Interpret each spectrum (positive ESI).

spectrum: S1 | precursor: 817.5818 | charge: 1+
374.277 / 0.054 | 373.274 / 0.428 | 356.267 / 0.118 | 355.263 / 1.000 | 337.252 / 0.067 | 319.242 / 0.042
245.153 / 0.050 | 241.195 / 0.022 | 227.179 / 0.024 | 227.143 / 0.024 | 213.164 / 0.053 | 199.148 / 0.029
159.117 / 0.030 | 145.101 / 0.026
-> The ion is C48H81O10+. Class: Steroids and steroid derivatives. (p = 1.00). It comes off at 3.4 min.
Peaks:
- m/z 213.164 C16H21+
- m/z 245.153 C16H21O2+
- m/z 319.242 C24H31+
- m/z 337.252 C24H33O+
- m/z 355.263 C24H35O2+
- m/z 373.274 C24H37O3+
Structure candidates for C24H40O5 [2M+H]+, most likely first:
- cholic acid, CC(CCC(=O)O)C1CCC2C3C(O)CC4CC(O)CCC4(C)C3CC(O)C12C, p=0.30
- other, p=0.70

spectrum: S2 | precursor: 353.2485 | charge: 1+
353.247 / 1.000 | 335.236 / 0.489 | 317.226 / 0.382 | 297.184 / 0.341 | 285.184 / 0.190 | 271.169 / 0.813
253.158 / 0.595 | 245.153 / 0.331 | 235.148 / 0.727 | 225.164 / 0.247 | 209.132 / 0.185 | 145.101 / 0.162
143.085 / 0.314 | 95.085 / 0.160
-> The ion is C24H33O2+. Class: Steroids and steroid derivatives. (p = 0.99). It comes off at 3.2 min.
Peaks:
- m/z 95.085 C7H11+
- m/z 143.085 C11H11+
- m/z 145.101 C11H13+
- m/z 209.132 C16H17+
- m/z 225.164 C17H21+
- m/z 235.148 C18H19+
- m/z 245.153 C16H21O2+
- m/z 253.158 C18H21O+
- m/z 271.169 C18H23O2+
- m/z 285.184 C19H25O2+
- m/z 297.184 C20H25O2+
- m/z 317.226 C24H29+
- m/z 335.236 C24H31O+
- m/z 353.247 precursor

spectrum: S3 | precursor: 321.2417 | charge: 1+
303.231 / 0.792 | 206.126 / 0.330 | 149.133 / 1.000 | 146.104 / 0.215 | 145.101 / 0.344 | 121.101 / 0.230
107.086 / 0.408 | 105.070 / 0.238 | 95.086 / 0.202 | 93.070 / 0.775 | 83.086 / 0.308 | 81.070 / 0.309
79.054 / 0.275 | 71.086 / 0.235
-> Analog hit: FA 20:3 | [M+H-H2O]+ | delta +31.9898 | +O2. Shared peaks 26, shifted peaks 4. Ion formula C20H33O3+. Treat the relationship as a lead only. It comes off at 3.5 min.
Peaks:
- m/z 71.086 C5H11+
- m/z 79.054 C6H7+
- m/z 81.070 C6H9+
- m/z 83.086 C6H11+
- m/z 93.070 C7H9+
- m/z 95.086 C7H11+
- m/z 105.070 C8H9+
- m/z 107.086 C8H11+
- m/z 121.101 C9H13+
- m/z 145.101 C11H13+
- m/z 149.133 C11H17+
- m/z 303.231 C20H31O2+

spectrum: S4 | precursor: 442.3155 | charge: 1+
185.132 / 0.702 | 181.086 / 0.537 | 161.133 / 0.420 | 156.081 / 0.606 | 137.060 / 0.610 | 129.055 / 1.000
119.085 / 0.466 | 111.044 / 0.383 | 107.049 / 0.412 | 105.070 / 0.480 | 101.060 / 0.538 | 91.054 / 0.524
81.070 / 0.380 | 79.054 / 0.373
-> The ion is C24H44NO6+. (p = 0.92). It comes off at 3.6 min.
Peaks:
- m/z 79.054 C6H7+
- m/z 81.070 C6H9+
- m/z 91.054 C7H7+
- m/z 101.060 C5H9O2+
- m/z 105.070 C8H9+
- m/z 107.049 C7H7O+
- m/z 111.044 C6H7O2+
- m/z 119.085 C9H11+
- m/z 129.055 C6H9O3+
- m/z 137.060 C8H9O2+
- m/z 156.081 C11H10N+
- m/z 161.133 C12H17+
- m/z 181.086 C10H13O3+
- m/z 185.132 C14H17+

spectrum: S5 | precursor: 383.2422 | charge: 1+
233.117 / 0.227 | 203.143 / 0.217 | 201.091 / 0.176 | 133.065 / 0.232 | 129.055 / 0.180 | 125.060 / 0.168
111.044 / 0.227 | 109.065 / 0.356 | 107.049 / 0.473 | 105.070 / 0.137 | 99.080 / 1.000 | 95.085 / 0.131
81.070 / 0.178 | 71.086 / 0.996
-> The ion is C21H35O6+. (p = 1.00). It comes off at 3.4 min.
Peaks:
- m/z 71.086 C5H11+
- m/z 81.070 C6H9+
- m/z 95.085 C7H11+
- m/z 99.080 C6H11O+
- m/z 105.070 C8H9+
- m/z 107.049 C7H7O+
- m/z 109.065 C7H9O+
- m/z 111.044 C6H7O2+
- m/z 125.060 C7H9O2+
- m/z 129.055 C6H9O3+
- m/z 133.065 C9H9O+
- m/z 201.091 C13H13O2+
- m/z 203.143 C14H19O+

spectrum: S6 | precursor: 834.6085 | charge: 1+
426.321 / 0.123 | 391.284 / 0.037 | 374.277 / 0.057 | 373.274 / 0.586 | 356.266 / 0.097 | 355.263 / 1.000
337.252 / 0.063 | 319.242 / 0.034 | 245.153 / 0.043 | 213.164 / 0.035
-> The ion is C48H84NO10+. (p = 0.95). It comes off at 3.4 min.
Peaks:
- m/z 245.153 C16H21O2+
- m/z 337.252 C24H33O+
- m/z 355.263 C24H35O2+
- m/z 373.274 C24H37O3+
- m/z 426.321 C24H44NO5+

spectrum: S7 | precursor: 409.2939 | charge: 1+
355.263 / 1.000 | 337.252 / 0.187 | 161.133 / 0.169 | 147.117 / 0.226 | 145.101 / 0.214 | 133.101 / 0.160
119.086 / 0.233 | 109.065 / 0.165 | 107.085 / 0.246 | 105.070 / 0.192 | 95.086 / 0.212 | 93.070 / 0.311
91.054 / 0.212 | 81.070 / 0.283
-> Likely formula C24H40O5 ([M+H]+, ion C24H41O5+). Class: Steroids and steroid derivatives. (p = 0.97). It comes off at 3.5 min.
Peaks:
- m/z 81.070 C6H9+
- m/z 91.054 C7H7+
- m/z 93.070 C7H9+
- m/z 95.086 C7H11+
- m/z 105.070 C8H9+
- m/z 107.085 C8H11+
- m/z 109.065 C7H9O+
- m/z 119.086 C9H11+
- m/z 133.101 C10H13+
- m/z 145.101 C11H13+
- m/z 147.117 C11H15+
- m/z 161.133 C12H17+
- m/z 337.252 C24H33O+
- m/z 355.263 C24H35O2+
Structure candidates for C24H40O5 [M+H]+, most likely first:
- 3alpha,11beta,12beta-Trihydroxy-5beta-cholan-24-oic Acid, CC(CCC(=O)O)C1CCC2C3CCC4CC(O)CCC4(C)C3C(O)C(O)C12C, p=0.08
- 3beta,5alpha,6beta-Trihydroxycholan-24-oic Acid, CC(CCC(=O)O)C1CCC2C3CC(O)C4(O)CC(O)CCC4(C)C3CCC12C, p=0.05
- other, p=0.87

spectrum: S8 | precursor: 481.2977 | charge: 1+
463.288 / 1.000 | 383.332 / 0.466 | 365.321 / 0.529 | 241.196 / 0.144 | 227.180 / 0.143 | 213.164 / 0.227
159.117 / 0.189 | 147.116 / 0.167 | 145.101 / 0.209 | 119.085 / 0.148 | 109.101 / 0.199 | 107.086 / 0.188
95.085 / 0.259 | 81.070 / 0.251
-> Likely formula C27H48O7S ([M+H-2H2O]+, ion C27H45O5S+). Class: Steroids and steroid derivatives. (p = 0.94). It comes off at 3.7 min.
Peaks:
- m/z 81.070 C6H9+
- m/z 95.085 C7H11+
- m/z 107.086 C8H11+
- m/z 109.101 C8H13+
- m/z 119.085 C9H11+
- m/z 145.101 C11H13+
- m/z 147.116 C11H15+
- m/z 159.117 C12H15+
- m/z 213.164 C16H21+
- m/z 227.180 C17H23+
- m/z 241.196 C18H25+
- m/z 383.332 C27H43O+
- m/z 463.288 C27H43O4S+
Structure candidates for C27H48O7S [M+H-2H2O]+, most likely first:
- CC(CCCC(C)C1CCC2C3C(O)CC4CC(O)CCC4(C)C3CC(O)C12C)COS(=O)(=O)O (in silico), p=0.10
- other, p=0.90

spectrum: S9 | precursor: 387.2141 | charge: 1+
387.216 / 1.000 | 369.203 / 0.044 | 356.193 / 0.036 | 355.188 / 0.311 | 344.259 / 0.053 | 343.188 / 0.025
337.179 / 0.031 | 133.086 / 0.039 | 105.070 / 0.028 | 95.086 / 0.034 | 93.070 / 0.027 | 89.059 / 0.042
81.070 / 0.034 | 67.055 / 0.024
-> Likely formula C21H32O5 ([M+Na]+, ion C21H32NaO5+). (p = 0.98). It comes off at 3.4 min.
Peaks:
- m/z 67.055 C5H7+
- m/z 81.070 C6H9+
- m/z 93.070 C7H9+
- m/z 95.086 C7H11+
- m/z 105.070 C8H9+
- m/z 343.188 C19H28NaO4+
- m/z 355.188 C20H28NaO4+
- m/z 369.203 C21H30NaO4+
- m/z 387.216 precursor

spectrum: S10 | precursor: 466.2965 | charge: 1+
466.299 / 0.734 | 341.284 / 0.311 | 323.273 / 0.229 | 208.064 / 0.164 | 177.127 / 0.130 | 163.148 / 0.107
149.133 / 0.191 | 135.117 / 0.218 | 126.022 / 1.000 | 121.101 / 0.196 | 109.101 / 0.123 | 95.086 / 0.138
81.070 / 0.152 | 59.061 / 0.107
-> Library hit: Taurolithocholic acid; C26H45NO5S; [M+H-H2O]+; CC(CCC(=O)NCCS(=O)(=O)O)C1CCC2C3CCC4CC(O)CCC4(C)C3CCC12C. Class: Lipids and lipid-like molecules > Steroids and steroid derivatives. It comes off at 3.4 min.
Peaks:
- m/z 81.070 C6H9+
- m/z 95.086 C7H11+
- m/z 109.101 C8H13+
- m/z 121.101 C9H13+
- m/z 126.022 C2H8NO3S+
- m/z 135.117 C10H15+
- m/z 149.133 C11H17+
- m/z 163.148 C12H19+
- m/z 177.127 C12H17O+
- m/z 208.064 C7H14NO4S+ (piece *C(C)CCC(=O)NCCS(=O)(=O)O)
- m/z 323.273 C24H35+
- m/z 341.284 C24H37O+
- m/z 466.299 precursor

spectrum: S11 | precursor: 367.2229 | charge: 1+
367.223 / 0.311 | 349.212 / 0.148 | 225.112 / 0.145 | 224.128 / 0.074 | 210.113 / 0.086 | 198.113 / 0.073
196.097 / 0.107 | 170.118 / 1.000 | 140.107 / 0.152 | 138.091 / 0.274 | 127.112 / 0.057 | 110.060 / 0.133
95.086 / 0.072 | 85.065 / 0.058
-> Ion formula probably C19H31N2O5+. (p = 0.70). It comes off at 2.8 min.
Peaks:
- m/z 85.065 C5H9O+
- m/z 95.086 C7H11+
- m/z 110.060 C6H8NO+
- m/z 127.112 C8H15O+
- m/z 138.091 C8H12NO+
- m/z 140.107 C8H14NO+
- m/z 170.118 C9H16NO2+
- m/z 196.097 C10H14NO3+
- m/z 198.113 C10H16NO3+
- m/z 210.113 C11H16NO3+
- m/z 224.128 C12H18NO3+
- m/z 225.112 C12H17O4+
- m/z 349.212 C19H29N2O4+
- m/z 367.223 precursor

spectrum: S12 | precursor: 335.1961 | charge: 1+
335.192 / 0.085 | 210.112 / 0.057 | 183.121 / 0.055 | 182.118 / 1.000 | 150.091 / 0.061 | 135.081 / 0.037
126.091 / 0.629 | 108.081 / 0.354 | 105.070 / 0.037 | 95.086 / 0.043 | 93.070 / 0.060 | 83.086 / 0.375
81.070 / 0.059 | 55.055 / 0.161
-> Likely formula C18H26N2O4 ([M+H]+, ion C18H27N2O4+). (p = 0.78). It comes off at 3.0 min.
Peaks:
- m/z 55.055 C4H7+
- m/z 81.070 C6H9+
- m/z 83.086 C6H11+
- m/z 93.070 C7H9+
- m/z 95.086 C7H11+
- m/z 108.081 C7H10N+
- m/z 126.091 C7H12NO+
- m/z 150.091 C9H12NO+
- m/z 182.118 C10H16NO2+
- m/z 210.112 C11H16NO3+

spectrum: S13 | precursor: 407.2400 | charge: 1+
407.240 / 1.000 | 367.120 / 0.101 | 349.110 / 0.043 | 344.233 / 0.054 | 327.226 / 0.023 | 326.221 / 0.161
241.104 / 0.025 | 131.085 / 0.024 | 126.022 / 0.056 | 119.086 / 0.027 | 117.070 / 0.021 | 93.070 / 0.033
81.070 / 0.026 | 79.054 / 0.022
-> The ion is C21H36NaO6+. (p = 0.90). It comes off at 3.5 min.
Peaks:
- m/z 79.054 C6H7+
- m/z 81.070 C6H9+
- m/z 93.070 C7H9+
- m/z 117.070 C9H9+
- m/z 119.086 C9H11+
- m/z 131.085 C10H11+
- m/z 241.104 C10H18NaO5+
- m/z 344.233 C20H33NaO3+•
- m/z 407.240 precursor

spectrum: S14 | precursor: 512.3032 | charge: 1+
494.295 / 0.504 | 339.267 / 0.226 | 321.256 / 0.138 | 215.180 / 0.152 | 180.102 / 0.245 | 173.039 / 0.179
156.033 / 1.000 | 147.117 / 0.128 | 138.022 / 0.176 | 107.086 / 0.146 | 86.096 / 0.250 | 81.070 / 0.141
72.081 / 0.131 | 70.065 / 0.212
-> Level 4: C27H46NO6S+. It comes off at 2.9 min.
Peaks:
- m/z 70.065 C4H8N+
- m/z 72.081 C4H10N+
- m/z 81.070 C6H9+
- m/z 86.096 C5H12N+
- m/z 107.086 C8H11+
- m/z 138.022 C3H8NO3S+
- m/z 147.117 C11H15+
- m/z 156.033 C3H10NO4S+
- m/z 180.102 C10H14NO2+
- m/z 215.180 C16H23+
- m/z 321.256 C24H33+
- m/z 339.267 C24H35O+
- m/z 494.295 C27H44NO5S+

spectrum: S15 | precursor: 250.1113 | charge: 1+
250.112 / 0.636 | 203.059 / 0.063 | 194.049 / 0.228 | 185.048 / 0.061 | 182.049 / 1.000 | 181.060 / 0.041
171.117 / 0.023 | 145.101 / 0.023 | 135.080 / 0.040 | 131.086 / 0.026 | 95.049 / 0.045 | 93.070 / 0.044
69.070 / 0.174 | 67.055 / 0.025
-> Likely formula C11H15N5S ([M+H]+, ion C11H16N5S+). (p = 0.93). It comes off at 3.0 min.
Peaks:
- m/z 69.070 C5H9+
- m/z 93.070 C7H9+
- m/z 182.049 C6H8N5S+
- m/z 194.049 C7H8N5S+
- m/z 250.112 precursor
Structure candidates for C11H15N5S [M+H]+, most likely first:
- N-(3-methylbut-2-enyl)-2-methylsulfanyl-7H-purin-6-amine, CSc1nc(NCC=C(C)C)c2[nH]cnc2n1, p=0.52
- other, p=0.48

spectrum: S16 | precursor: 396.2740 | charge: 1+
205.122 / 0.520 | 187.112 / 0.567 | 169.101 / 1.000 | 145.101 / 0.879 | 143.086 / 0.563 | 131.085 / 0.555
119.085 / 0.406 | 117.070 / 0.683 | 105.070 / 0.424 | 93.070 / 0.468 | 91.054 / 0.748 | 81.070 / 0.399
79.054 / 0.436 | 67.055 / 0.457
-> The ion is C20H39NNaO5+. This ion alone may not settle the call. (p = 0.91). It comes off at 3.4 min.
Peaks:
- m/z 67.055 C5H7+
- m/z 79.054 C6H7+
- m/z 81.070 C6H9+
- m/z 91.054 C7H7+
- m/z 93.070 C7H9+
- m/z 105.070 C8H9+
- m/z 117.070 C9H9+
- m/z 119.085 C9H11+
- m/z 131.085 C10H11+
- m/z 143.086 C11H11+
- m/z 145.101 C11H13+
- m/z 169.101 C13H13+
- m/z 187.112 C13H15O+
- m/z 205.122 C13H17O2+

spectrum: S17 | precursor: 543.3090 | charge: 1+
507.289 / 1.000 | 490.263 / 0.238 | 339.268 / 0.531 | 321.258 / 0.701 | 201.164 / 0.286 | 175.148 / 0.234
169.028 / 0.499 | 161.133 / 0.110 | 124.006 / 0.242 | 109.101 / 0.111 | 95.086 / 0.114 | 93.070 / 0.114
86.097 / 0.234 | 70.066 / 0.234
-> Likely formula C27H46N2O7S ([M+H]+, ion C27H47N2O7S+). Class: Steroids and steroid derivatives. (p = 0.91). It comes off at 3.1 min.
Peaks:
- m/z 70.066 C4H8N+
- m/z 86.097 C5H12N+
- m/z 93.070 C7H9+
- m/z 95.086 C7H11+
- m/z 109.101 C8H13+
- m/z 124.006 C2H6NO3S+
- m/z 161.133 C12H17+
- m/z 175.148 C13H19+
- m/z 201.164 C15H21+
- m/z 339.268 C24H35O+
- m/z 490.263 C27H40NO5S+
- m/z 507.289 C27H43N2O5S+
Structure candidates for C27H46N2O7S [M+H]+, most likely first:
- CC(CCC(=O)NC(CS(=O)(=O)O)C(N)=O)C1CCC2C3C(O)CC4CC(O)CCC4(C)C3CCC12C (in silico), p=0.20
- other, p=0.80

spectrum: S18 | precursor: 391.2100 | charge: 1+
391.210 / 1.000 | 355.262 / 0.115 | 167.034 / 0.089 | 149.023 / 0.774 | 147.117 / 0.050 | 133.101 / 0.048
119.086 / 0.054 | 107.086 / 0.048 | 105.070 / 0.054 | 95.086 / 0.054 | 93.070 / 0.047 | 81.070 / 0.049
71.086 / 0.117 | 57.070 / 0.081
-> Likely formula C20H32O6 ([M+Na]+, ion C20H32NaO6+). (p = 0.90). It comes off at 3.2 min.
Peaks:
- m/z 57.070 C4H9+
- m/z 71.086 C5H11+
- m/z 81.070 C6H9+
- m/z 93.070 C7H9+
- m/z 95.086 C7H11+
- m/z 105.070 C8H9+
- m/z 107.086 C8H11+
- m/z 119.086 C9H11+
- m/z 133.101 C10H13+
- m/z 147.117 C11H15+
- m/z 149.023 C8H5O3+
- m/z 167.034 C8H7O4+
- m/z 391.210 precursor

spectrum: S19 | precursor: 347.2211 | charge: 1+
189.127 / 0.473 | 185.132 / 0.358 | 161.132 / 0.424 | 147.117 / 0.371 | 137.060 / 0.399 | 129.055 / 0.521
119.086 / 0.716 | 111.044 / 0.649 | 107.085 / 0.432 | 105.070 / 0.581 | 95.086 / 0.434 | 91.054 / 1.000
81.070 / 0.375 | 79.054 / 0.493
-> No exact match. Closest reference: Tibolone, C#CC1(O)CCC2C3C(C)CC4=C(CCC(=O)C4)C3CCC21C ([M+H]+ 313.2162), shifted by +34.0055 (+H2O2). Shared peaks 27, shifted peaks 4. Formula C21H30O4, [M+H]+. The link is tentative. It comes off at 3.6 min.
Peaks:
- m/z 79.054 C6H7+
- m/z 81.070 C6H9+
- m/z 91.054 C7H7+
- m/z 95.086 C7H11+
- m/z 105.070 C8H9+
- m/z 107.085 C8H11+
- m/z 111.044 C6H7O2+
- m/z 119.086 C9H11+
- m/z 129.055 C6H9O3+
- m/z 137.060 C8H9O2+
- m/z 185.132 C14H17+

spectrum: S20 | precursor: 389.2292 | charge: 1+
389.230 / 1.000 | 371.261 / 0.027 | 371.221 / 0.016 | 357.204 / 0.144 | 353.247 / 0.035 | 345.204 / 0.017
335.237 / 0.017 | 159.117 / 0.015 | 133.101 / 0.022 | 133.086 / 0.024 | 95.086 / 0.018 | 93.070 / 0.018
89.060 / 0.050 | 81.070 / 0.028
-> Likely formula C21H34O5 ([M+Na]+, ion C21H34NaO5+). (p = 0.99). It comes off at 3.6 min.
Peaks:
- m/z 81.070 C6H9+
- m/z 93.070 C7H9+
- m/z 95.086 C7H11+
- m/z 133.101 C10H13+
- m/z 159.117 C12H15+
- m/z 345.204 C19H30NaO4+
- m/z 357.204 C20H30NaO4+
- m/z 371.221 C21H32NaO4+
- m/z 389.230 precursor

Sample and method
Source given for the study: environmental samples
Acquired on: Q Exactive
Preparation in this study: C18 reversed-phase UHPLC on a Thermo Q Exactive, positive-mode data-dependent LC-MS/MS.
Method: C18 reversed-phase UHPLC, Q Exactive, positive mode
Data set: EMP 500 Metabolomics
